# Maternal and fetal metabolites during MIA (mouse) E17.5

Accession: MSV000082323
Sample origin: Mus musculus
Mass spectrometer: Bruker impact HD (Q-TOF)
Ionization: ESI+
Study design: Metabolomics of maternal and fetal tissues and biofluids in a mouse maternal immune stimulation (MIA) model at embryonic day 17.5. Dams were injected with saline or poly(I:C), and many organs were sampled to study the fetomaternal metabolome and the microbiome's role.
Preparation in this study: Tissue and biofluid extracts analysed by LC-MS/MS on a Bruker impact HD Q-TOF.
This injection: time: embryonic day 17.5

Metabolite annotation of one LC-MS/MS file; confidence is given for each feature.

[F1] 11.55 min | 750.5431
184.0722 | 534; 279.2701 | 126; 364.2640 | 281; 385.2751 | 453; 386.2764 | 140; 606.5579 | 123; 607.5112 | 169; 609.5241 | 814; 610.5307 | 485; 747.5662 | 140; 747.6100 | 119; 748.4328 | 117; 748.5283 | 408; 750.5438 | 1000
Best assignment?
Composition C43H77NO7P+; not identified further. Class: Glycerophospholipids.
Peak assignments: 750.5438: C43H77NO7P+ precursor; 610.5307: C37H73NO3P+; 609.5241: C41H69O3+; 606.5579: C42H72NO+; 385.2751: C28H35N+•; 184.0722: C5H15NO4P+

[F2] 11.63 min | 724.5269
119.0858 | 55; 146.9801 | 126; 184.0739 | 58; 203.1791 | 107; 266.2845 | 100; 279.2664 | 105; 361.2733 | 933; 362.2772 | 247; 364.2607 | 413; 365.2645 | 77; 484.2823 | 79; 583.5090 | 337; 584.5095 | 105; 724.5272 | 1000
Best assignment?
Composition C41H75NO7P+; not identified further. Class: Glycerophospholipids.
Peak assignments: 724.5272: C41H75NO7P+ precursor; 583.5090: C39H67O3+; 484.2823: C25H43NO6P+; 361.2733: C23H37O3+; 279.2664: C19H35O+; 266.2845: C18H36N+; 203.1791: C15H23+; 119.0858: C9H11+

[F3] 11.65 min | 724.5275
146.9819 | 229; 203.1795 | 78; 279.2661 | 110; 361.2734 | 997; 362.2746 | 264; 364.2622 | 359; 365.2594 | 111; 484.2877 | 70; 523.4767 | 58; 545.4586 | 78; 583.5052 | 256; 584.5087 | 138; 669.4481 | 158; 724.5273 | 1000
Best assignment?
Likely formula C41H74NO7P ([M+H]+, ion C41H75NO7P+). Class: Glycerophospholipids.
Peak assignments: 724.5273: C41H75NO7P+ precursor; 583.5052: C39H67O3+; 364.2622: C25H34NO+; 361.2734: C23H37O3+; 279.2661: C19H35O+; 203.1795: C15H23+

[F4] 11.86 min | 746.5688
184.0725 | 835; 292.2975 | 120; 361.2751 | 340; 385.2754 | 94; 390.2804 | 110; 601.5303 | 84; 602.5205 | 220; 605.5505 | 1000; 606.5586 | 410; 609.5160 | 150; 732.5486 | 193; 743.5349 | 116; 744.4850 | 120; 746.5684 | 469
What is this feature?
Composition C41H81NO8P+; not identified further. Class: Glycerophospholipids.
Peak assignments: 746.5684: C41H81NO8P+ precursor; 732.5486: C40H79NO8P+ (CH2 lost); 606.5586: C35H77NO4P+; 605.5505: C39H73O4+; 601.5303: C36H74O4P+; 361.2751: C26H35N+•; 184.0725: C5H15NO4P+

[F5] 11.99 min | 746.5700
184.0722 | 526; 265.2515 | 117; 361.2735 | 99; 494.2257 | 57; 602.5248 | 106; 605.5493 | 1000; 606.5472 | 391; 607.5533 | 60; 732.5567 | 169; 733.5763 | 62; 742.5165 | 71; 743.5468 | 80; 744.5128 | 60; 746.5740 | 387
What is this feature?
Composition C41H81NO8P+; not identified further. Class: Glycerophospholipids.
Peak assignments: 746.5740: C41H81NO8P+ precursor; 605.5493: C39H73O4+; 602.5248: C35H73NO4P+; 361.2735: C23H37O3+; 265.2515: C18H33O+; 184.0722: C5H15NO4P+

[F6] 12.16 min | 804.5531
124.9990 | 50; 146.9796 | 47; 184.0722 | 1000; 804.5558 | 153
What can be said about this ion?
[M+H]+ of PC 38:7, C46H78NO8P.
Peak assignments: 804.5558: C46H79NO8P+ precursor; 184.0722: C5H15NO4P+; 124.9990: C2H6O4P+

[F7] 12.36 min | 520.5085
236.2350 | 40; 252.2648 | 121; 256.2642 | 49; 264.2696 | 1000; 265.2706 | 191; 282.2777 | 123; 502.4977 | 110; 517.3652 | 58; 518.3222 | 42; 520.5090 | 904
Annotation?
Level 4: C34H66NO2+.
Peak assignments: 520.5090: C34H66NO2+ precursor; 502.4977: C34H64NO+ (H2O lost); 282.2777: C18H36NO+

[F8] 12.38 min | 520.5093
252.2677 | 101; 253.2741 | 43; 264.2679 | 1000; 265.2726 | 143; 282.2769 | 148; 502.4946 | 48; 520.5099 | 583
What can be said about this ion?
Composition C34H66NO2+; not identified further. Class: Sphingolipids.
Peak assignments: 520.5099: C34H66NO2+ precursor; 502.4946: C34H64NO+ (H2O lost); 282.2769: C18H36NO+; 264.2679: C18H34N+; 252.2677: C17H34N+

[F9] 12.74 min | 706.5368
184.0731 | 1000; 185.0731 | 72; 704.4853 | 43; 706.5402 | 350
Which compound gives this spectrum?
Lipid: PC 30:0 (C38H76NO8P, [M+H]+). Sum composition; the individual chains are not resolved.
Peak assignments: 706.5402: C38H77NO8P+ precursor; 184.0731: C5H15NO4P+

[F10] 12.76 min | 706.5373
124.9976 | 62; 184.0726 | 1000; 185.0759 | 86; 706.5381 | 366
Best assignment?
[M+H]+ of PC 30:0, C38H76NO8P (rule-based lipid annotation).
Peak assignments: 706.5381: C38H77NO8P+ precursor; 184.0726: C5H15NO4P+

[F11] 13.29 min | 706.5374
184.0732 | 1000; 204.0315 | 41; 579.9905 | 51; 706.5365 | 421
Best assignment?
Lipid: PC 30:0 (C38H76NO8P, [M+H]+). Only the total of carbons and double bonds is known.
Peak assignments: 706.5365: C38H77NO8P+ precursor; 184.0732: C5H15NO4P+

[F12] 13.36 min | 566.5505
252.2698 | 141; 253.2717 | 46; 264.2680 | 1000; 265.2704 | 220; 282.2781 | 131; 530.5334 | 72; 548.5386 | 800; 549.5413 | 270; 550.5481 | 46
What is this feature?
Fragments are those of a ceramide. Mass fits Cer 18:1;O2/18:0, C36H71NO3, as [M+H]+.
Peak assignments: 548.5386: C36H70NO2+ (H2O lost); 282.2781: C18H36NO+; 264.2680: C18H34N+
